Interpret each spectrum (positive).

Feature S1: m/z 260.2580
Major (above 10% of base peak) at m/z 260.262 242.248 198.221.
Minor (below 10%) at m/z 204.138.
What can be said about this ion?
Likely formula C15H33NO2 ([M+H]+, ion C15H34NO2+). Retention time: 224 s.

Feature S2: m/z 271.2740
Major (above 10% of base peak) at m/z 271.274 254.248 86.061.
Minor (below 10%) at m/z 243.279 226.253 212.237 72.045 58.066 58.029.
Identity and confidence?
Composition C16H35N2O+; not identified further. Retention time: 225 s.

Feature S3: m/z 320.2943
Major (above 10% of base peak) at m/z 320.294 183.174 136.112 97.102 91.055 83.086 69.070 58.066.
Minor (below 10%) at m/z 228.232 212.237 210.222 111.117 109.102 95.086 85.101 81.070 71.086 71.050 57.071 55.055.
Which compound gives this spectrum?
Composition C21H38NO+; not identified further. Retention time: 226 s.

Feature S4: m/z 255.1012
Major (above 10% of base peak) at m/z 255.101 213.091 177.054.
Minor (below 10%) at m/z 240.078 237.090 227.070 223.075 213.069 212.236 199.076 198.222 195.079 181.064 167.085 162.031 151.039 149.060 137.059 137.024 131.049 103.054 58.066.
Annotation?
Likely formula C16H14O3 ([M+H]+, ion C16H15O3+). Retention time: 229 s.

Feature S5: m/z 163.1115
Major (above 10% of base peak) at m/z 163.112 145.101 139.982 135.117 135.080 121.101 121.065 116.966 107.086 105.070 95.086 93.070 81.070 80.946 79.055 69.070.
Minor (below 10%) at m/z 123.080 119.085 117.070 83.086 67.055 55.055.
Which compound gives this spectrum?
Composition C11H15O+; not identified further. Retention time: 230 s.

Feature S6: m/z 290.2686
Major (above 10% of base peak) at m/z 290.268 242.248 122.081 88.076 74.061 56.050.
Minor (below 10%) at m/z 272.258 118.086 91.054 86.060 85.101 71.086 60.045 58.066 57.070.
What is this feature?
Likely formula C16H35NO3 ([M+H]+, ion C16H36NO3+). Retention time: 230 s.
Chance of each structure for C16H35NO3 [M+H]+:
- N,N-bis(2-hydroxyethyl)dodecan-1-amine oxide, CCCCCCCCCCCC[N+]([O-])(CCO)CCO 0.49
- other 0.51

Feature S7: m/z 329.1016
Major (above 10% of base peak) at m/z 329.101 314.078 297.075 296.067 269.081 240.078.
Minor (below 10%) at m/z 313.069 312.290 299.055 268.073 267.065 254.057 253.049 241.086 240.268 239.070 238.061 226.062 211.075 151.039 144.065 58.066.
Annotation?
Likely formula C18H16O6 ([M+H]+, ion C18H17O6+). Retention time: 231 s.

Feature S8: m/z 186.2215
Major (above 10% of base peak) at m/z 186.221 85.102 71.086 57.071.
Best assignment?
Composition C12H28N+; not identified further. Retention time: 231 s.

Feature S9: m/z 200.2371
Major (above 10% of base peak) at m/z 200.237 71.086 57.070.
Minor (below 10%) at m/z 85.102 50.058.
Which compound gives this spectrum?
Composition C13H30N+; not identified further. Retention time: 231 s.

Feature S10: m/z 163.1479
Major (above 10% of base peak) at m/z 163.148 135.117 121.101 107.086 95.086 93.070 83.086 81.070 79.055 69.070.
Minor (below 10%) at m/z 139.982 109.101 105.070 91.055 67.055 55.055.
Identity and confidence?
Composition C12H19+; not identified further. Retention time: 232 s.

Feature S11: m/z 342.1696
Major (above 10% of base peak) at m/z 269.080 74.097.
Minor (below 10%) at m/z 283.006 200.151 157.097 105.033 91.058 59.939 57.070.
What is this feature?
Composition C20H24NO4+; not identified further. Retention time: 233 s.

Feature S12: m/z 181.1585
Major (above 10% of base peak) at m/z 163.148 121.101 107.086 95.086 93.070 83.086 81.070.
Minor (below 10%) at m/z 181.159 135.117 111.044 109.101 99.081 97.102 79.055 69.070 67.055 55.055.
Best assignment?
Composition C12H21O+; not identified further. Retention time: 234 s.

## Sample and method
Organism: Streptomyces sp.
Instrument: Q Exactive HF
Study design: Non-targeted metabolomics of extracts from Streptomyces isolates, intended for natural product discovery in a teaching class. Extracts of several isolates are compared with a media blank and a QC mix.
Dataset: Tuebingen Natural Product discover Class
Keywords: Natural compounds, Streptomyces
